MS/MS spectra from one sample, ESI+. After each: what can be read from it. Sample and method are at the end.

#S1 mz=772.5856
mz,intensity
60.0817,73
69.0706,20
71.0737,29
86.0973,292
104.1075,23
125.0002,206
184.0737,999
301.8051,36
Ion formula probably C43H83NO8P+. RT 216 s. CE 40.
Peak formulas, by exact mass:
184.0737: C5H15NO4P+
125.0002: C2H6O4P+
86.0973: C5H12N+
60.0817: C3H10N+

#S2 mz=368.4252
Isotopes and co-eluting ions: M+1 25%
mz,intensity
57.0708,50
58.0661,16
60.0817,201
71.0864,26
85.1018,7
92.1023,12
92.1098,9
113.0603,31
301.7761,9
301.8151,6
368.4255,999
The ion is C25H54N+. Estimated probability 0.99. RT 217 s. CE 40.
Peak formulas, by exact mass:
368.4255: C25H54N+ precursor
71.0864: C5H11+
60.0817: C3H10N+
58.0661: C3H8N+
57.0708: C4H9+

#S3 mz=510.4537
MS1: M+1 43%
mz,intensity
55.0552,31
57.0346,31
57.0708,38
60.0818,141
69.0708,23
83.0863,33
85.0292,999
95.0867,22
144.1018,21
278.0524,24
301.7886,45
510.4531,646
The ion is C31H60NO4+. Estimated probability 0.98. RT 219 s. CE 40.
Peak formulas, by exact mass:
510.4531: C31H60NO4+ precursor
85.0292: C4H5O2+
60.0818: C3H10N+

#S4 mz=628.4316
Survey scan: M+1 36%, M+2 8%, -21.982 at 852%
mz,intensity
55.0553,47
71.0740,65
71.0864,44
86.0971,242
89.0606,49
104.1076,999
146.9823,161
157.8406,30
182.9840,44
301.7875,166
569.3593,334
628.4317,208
Lipid LPC 24:1 (C32H64NO7P, [M+Na]+); chains and positions are not fixed. Estimated probability 0.90. RT 219 s. CE 40.
Peak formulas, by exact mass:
628.4317: C32H64NNaO7P+ precursor
146.9823: C2H5NaO4P+
104.1076: C5H14NO+
86.0971: C5H12N+
71.0864: C5H11+
55.0553: C4H7+

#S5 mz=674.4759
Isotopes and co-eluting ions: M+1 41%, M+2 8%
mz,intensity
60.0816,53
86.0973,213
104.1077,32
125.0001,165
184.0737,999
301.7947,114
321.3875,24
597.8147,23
phosphatidylcholine; PC 28:2; C36H68NO8P; [M+H]+. RT 221 s. CE 40.
Peak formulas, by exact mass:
184.0737: C5H15NO4P+
125.0001: C2H6O4P+
86.0973: C5H12N+
60.0816: C3H10N+

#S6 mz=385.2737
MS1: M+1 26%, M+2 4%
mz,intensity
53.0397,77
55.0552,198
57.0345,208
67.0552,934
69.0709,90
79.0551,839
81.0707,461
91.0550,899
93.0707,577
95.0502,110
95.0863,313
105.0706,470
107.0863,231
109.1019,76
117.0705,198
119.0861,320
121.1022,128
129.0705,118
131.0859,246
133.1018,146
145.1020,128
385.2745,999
The ion is C25H37O3+. May be an in-source fragment. Estimated probability 0.99. RT 223 s. CE 40.
Peak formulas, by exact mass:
385.2745: C25H37O3+ precursor
145.1020: C11H13+
133.1018: C10H13+
131.0859: C10H11+
129.0705: C10H9+
121.1022: C9H13+
119.0861: C9H11+
117.0705: C9H9+
109.1019: C8H13+
107.0863: C8H11+
105.0706: C8H9+
95.0863: C7H11+
95.0502: C6H7O+
93.0707: C7H9+
91.0550: C7H7+
81.0707: C6H9+
79.0551: C6H7+
69.0709: C5H9+
67.0552: C5H7+
57.0345: C3H5O+
55.0552: C4H7+
53.0397: C4H5+

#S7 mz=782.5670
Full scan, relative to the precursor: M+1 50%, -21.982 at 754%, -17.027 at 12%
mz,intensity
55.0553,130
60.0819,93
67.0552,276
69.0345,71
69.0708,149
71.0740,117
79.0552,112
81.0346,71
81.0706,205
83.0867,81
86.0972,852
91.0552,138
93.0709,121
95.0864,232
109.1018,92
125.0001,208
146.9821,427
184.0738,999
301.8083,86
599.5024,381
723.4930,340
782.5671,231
The ion is C42H82NNaO8P+. Estimated probability 0.95. RT 229 s. CE 40.
Peak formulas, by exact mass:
782.5671: C42H82NNaO8P+ precursor
146.9821: C2H5NaO4P+
109.1018: C8H13+
95.0864: C7H11+
93.0709: C7H9+
91.0552: C7H7+
86.0972: C5H12N+
83.0867: C6H11+
81.0706: C6H9+
81.0346: C5H5O+
79.0552: C6H7+
69.0708: C5H9+
69.0345: C4H5O+
67.0552: C5H7+
60.0819: C3H10N+
55.0553: C4H7+

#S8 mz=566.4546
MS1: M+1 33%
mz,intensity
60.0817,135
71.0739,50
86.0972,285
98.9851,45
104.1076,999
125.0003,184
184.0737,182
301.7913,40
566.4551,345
The ion is C30H65NO6P+. Class: Glycerophospholipids. Estimated probability 1.00. RT 231 s. CE 40.
Peak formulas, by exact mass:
566.4551: C30H65NO6P+ precursor
184.0737: C5H15NO4P+
125.0003: C2H6O4P+
104.1076: C5H14NO+
98.9851: H4O4P+
86.0972: C5H12N+
60.0817: C3H10N+

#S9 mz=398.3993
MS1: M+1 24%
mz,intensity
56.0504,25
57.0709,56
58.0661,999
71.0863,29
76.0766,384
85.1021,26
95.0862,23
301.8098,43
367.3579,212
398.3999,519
Ion C25H52NO2+, likely [M+H]+ of C25H51NO2; structure open. Class: Fatty Acyls. Estimated probability 0.99. RT 231 s. CE 40.
Peak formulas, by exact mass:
398.3999: C25H52NO2+ precursor
76.0766: C3H10NO+
58.0661: C3H8N+
57.0709: C4H9+

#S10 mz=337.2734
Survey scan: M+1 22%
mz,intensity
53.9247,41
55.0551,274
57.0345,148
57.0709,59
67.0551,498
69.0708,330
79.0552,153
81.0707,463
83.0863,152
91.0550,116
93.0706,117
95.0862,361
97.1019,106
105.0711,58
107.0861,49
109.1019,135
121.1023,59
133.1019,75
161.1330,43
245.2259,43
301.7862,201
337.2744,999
The ion is C21H37O3+. Estimated probability 1.00. RT 232 s. CE 40.
Peak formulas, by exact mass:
337.2744: C21H37O3+ precursor
161.1330: C12H17+
133.1019: C10H13+
121.1023: C9H13+
109.1019: C8H13+
107.0861: C8H11+
105.0711: C8H9+
97.1019: C7H13+
95.0862: C7H11+
93.0706: C7H9+
91.0550: C7H7+
83.0863: C6H11+
81.0707: C6H9+
79.0552: C6H7+
69.0708: C5H9+
67.0551: C5H7+
57.0709: C4H9+
57.0345: C3H5O+
55.0551: C4H7+

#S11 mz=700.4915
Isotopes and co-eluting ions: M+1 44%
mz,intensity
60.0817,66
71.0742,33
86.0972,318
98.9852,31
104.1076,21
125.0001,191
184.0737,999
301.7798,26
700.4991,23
PC 30:3, C38H70NO8P, [M+H]+; phosphatidylcholine by its class-specific fragments. RT 233 s. CE 40.
Peak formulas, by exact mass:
700.4991: C38H71NO8P+ precursor
184.0737: C5H15NO4P+
125.0001: C2H6O4P+
86.0972: C5H12N+
60.0817: C3H10N+

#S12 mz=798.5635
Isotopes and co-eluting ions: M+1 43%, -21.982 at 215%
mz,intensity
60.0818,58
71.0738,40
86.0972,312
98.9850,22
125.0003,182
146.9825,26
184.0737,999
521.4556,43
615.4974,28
Lipid PC 36:4;O (C44H80NO9P, [M+H]+); chains and positions are not fixed. Estimated probability 0.94. RT 235 s. CE 40.
Peak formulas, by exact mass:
184.0737: C5H15NO4P+
125.0003: C2H6O4P+
86.0972: C5H12N+
60.0818: C3H10N+

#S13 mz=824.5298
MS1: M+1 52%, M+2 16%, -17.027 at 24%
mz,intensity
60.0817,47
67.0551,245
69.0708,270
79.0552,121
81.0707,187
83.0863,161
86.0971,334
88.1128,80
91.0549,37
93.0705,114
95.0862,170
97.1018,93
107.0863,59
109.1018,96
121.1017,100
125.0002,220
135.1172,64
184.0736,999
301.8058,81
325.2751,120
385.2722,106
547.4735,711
Level 4: C41H79NO13P+. RT 237 s. CE 40.
Peak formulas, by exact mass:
325.2751: C20H37O3+
184.0736: C5H15NO4P+
135.1172: C10H15+
125.0002: C2H6O4P+
121.1017: C9H13+
109.1018: C8H13+
107.0863: C8H11+
97.1018: C7H13+
95.0862: C7H11+
93.0705: C7H9+
88.1128: C5H14N+
86.0971: C5H12N+
83.0863: C6H11+
81.0707: C6H9+
79.0552: C6H7+
69.0708: C5H9+
67.0551: C5H7+
60.0817: C3H10N+

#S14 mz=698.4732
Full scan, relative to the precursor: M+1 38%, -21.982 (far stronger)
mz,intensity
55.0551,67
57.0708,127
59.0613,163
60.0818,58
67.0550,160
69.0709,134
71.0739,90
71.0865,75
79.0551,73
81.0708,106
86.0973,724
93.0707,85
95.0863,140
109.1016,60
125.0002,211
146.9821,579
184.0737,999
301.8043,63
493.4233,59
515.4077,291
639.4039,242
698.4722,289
The ion is C36H70NNaO8P+. Class: Glycerophospholipids. Estimated probability 0.95. RT 239 s. CE 40.
Peak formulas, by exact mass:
698.4722: C36H70NNaO8P+ precursor
639.4039: C33H61NaO8P+ (loss of C3H9N)
146.9821: C2H5NaO4P+
109.1016: C8H13+
95.0863: C7H11+
93.0707: C7H9+
86.0973: C5H12N+
81.0708: C6H9+
79.0551: C6H7+
71.0865: C5H11+
69.0709: C5H9+
67.0550: C5H7+
60.0818: C3H10N+
57.0708: C4H9+
55.0551: C4H7+

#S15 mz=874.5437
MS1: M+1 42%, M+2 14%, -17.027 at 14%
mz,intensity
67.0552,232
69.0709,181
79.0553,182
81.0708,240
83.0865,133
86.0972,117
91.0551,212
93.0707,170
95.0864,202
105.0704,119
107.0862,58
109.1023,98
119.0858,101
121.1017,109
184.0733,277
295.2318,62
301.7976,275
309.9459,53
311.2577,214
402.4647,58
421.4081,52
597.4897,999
The ion is C45H81NO13P+. Class: Glycerophospholipids. Estimated probability 0.96. RT 240 s. CE 40.
Peak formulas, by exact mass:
421.4081: C28H53O2+
184.0733: C9H12O4+•
121.1017: C9H13+
119.0858: C9H11+
109.1023: C8H13+
107.0862: C8H11+
105.0704: C8H9+
95.0864: C7H11+
93.0707: C7H9+
91.0551: C7H7+
83.0865: C6H11+
81.0708: C6H9+
79.0553: C6H7+
69.0709: C5H9+
67.0552: C5H7+

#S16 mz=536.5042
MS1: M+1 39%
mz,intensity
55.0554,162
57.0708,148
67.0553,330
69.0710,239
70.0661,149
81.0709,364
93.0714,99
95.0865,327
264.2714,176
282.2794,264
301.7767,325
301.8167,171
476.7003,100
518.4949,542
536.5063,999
Lipid: Cer 18:1;O2/16:1 (C34H65NO3, [M+H]+). RT 241 s. CE 40.
Peak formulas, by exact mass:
536.5063: C34H66NO3+ precursor
518.4949: C34H64NO2+ (loss of H2O)
95.0865: C7H11+
93.0714: C7H9+
81.0709: C6H9+
70.0661: C4H8N+
69.0710: C5H9+
67.0553: C5H7+
57.0708: C4H9+
55.0554: C4H7+

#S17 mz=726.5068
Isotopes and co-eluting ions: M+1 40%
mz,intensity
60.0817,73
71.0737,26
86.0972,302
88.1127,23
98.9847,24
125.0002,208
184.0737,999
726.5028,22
Level 3: PC 32:4 | C40H72NO8P | [M+H]+. RT 241 s. CE 40.
Peak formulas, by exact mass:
726.5028: C40H73NO8P+ precursor
184.0737: C5H15NO4P+
125.0002: C2H6O4P+
86.0972: C5H12N+
60.0817: C3H10N+

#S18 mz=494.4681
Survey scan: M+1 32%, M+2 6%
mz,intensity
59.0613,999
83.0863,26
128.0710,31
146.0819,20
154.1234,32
No annotation. RT 242 s. CE 40.

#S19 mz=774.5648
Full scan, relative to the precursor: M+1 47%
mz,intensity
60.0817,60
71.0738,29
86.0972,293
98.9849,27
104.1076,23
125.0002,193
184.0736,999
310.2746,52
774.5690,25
The ion is C42H81NO9P+. Estimated probability 0.95. RT 243 s. CE 40.
Peak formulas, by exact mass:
774.5690: C42H81NO9P+ precursor
184.0736: C5H15NO4P+
125.0002: C2H6O4P+
86.0972: C5H12N+
60.0817: C3H10N+

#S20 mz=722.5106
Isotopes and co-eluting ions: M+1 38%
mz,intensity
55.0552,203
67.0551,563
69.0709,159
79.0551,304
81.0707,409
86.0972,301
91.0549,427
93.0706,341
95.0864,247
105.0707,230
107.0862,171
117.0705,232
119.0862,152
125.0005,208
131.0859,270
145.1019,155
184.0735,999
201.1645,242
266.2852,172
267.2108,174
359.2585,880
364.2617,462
The ion is C41H73NO7P+. Class: Glycerophospholipids. Estimated probability 1.00. RT 243 s. CE 40.
Peak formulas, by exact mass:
267.2108: C13H32O3P+
266.2852: C18H36N+
201.1645: C15H21+
184.0735: C9H12O4+•
145.1019: C11H13+
131.0859: C10H11+
125.0005: C2H6O4P+
119.0862: C9H11+
117.0705: C9H9+
107.0862: C8H11+
105.0707: C8H9+
95.0864: C7H11+
93.0706: C7H9+
91.0549: C7H7+
86.0972: C5H12N+
81.0707: C6H9+
79.0551: C6H7+
69.0709: C5H9+
67.0551: C5H7+
55.0552: C4H7+

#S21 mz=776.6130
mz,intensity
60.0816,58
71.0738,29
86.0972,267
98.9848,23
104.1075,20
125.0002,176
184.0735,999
Lipid PC 35:0 (C43H86NO8P, [M+H]+); chains and positions are not fixed. Estimated probability 0.97. RT 243 s. CE 40.
Peak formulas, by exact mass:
184.0735: C5H15NO4P+
125.0002: C2H6O4P+
86.0972: C5H12N+
60.0816: C3H10N+

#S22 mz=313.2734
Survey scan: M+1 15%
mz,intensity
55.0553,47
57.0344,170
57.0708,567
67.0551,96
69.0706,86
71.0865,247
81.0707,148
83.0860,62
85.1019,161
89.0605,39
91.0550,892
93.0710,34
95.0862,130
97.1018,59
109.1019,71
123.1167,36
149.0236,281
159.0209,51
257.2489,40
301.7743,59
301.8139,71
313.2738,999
The ion is C19H37O3+. May be an in-source fragment. Estimated probability 1.00. RT 247 s. CE 40.
Peak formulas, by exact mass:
313.2738: C19H37O3+ precursor
257.2489: C16H33O2+ (loss of C3H4O)
123.1167: C9H15+
109.1019: C8H13+
97.1018: C7H13+
95.0862: C7H11+
91.0550: C7H7+
85.1019: C6H13+
83.0860: C6H11+
81.0707: C6H9+
71.0865: C5H11+
69.0706: C5H9+
67.0551: C5H7+
57.0708: C4H9+
57.0344: C3H5O+
55.0553: C4H7+

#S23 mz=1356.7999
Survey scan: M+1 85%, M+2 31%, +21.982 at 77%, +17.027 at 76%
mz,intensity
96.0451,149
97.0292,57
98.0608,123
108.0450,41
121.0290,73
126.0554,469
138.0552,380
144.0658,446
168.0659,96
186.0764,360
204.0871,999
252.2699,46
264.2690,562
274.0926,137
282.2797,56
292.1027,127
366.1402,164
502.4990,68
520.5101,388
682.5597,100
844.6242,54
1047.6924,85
Ion C65H118N3O26+, likely [M+H]+ of C65H117N3O26; structure open. Class: Sphingolipids. Estimated probability 0.98. RT 248 s. CE 40.
Peak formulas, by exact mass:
1047.6924: C55H99O18+
502.4990: C29H64N3O3+
252.2699: C17H34N+
204.0871: C8H14NO5+
186.0764: C8H12NO4+
168.0659: C8H10NO3+
144.0658: C6H10NO3+
138.0552: C7H8NO2+
126.0554: C6H8NO2+
121.0290: C7H5O2+
108.0450: C6H6NO+
98.0608: C5H8NO+
97.0292: C5H5O2+
96.0451: C5H6NO+
Ranked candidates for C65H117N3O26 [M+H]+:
GM2 d18:1/16:0, CCCCCCCCCCCCCC=CC(O)C(COC1OC(CO)C(OC2OC(CO)C(OC3OC(CO)C(O)C(O)C3NC(C)=O)C(OC3(C(=O)O)CC(O)C(NC(C)=O)C(C(O)C(O)CO)O3)C2O)C(O)C1O)NC(=O)CCCCCCCCCCCCCCC, p=48%
CCCCCCCCCCCCCC=CC(O)C(COC1OC(CO)C(OC2OC(CO)C(OC3OC(COC4(C(=O)O)CC(O)C(NC(C)=O)C(C(O)C(O)CO)O4)C(O)C(O)C3NC(C)=O)C(O)C2O)C(O)C1O)NC(=O)CCCCCCCCCCCCCCC, p=5%
none of these, p=47%

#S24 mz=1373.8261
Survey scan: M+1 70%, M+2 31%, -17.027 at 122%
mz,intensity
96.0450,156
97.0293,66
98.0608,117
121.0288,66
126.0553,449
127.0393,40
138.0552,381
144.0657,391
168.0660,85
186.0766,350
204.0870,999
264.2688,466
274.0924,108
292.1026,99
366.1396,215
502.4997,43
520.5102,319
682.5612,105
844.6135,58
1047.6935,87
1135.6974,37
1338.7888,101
Ion C65H121N4O26+, likely [M+NH4]+ of C65H117N3O26; structure open. Estimated probability 0.96. RT 248 s. CE 40.
Peak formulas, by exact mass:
1047.6935: C49H99N4O19+
274.0924: C9H14N4O6+•
204.0870: C8H14NO5+
186.0766: C8H12NO4+
168.0660: C8H10NO3+
144.0657: C6H10NO3+
138.0552: C7H8NO2+
127.0393: C6H7O3+
126.0553: C6H8NO2+
121.0288: C7H5O2+
98.0608: C5H8NO+
97.0293: C5H5O2+
96.0450: C5H6NO+
Ranked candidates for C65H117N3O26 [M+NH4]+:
GM2 d18:1/16:0, CCCCCCCCCCCCCC=CC(O)C(COC1OC(CO)C(OC2OC(CO)C(OC3OC(CO)C(O)C(O)C3NC(C)=O)C(OC3(C(=O)O)CC(O)C(NC(C)=O)C(C(O)C(O)CO)O3)C2O)C(O)C1O)NC(=O)CCCCCCCCCCCCCCC, p=44%
GM2 d20:1/14:0, CCCCCCCCCCCCCCCC=CC(O)C(COC1OC(CO)C(OC2OC(CO)C(OC3OC(CO)C(O)C(O)C3NC(C)=O)C(OC3(C(=O)O)CC(O)C(NC(C)=O)C(C(O)C(O)CO)O3)C2O)C(O)C1O)NC(=O)CCCCCCCCCCCCC, p=6%
none of these, p=50%

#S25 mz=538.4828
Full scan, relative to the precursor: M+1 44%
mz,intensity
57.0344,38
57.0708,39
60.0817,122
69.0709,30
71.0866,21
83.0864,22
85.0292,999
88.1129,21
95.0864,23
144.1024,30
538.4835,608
The ion is C33H64NO4+. Estimated probability 0.98. RT 249 s. CE 40.
Peak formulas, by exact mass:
538.4835: C33H64NO4+ precursor
85.0292: C4H5O2+
60.0817: C3H10N+

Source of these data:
Species: Homo sapiens
MS platform: Thermo Q Exactive HF hybrid Orbitrap
This injection: material: A549 cells; time: 4 days; treatment: mock infection (DMEM only); strain: A549
Project: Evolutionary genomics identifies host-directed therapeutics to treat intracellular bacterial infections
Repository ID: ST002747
